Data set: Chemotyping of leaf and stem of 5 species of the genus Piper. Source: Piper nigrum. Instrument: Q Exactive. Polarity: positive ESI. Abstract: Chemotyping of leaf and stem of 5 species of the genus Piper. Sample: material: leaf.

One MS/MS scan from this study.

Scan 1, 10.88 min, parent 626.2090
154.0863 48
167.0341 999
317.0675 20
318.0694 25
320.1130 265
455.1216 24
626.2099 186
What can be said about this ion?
The ion is C28H36NO15+. Class: Saccharolipids.
Peak formulas, by exact mass: 626.2099: C28H36NO15+ (precursor); 320.1130: C16H18NO6+; 167.0341: C8H7O4+; 154.0863: C8H12NO2+
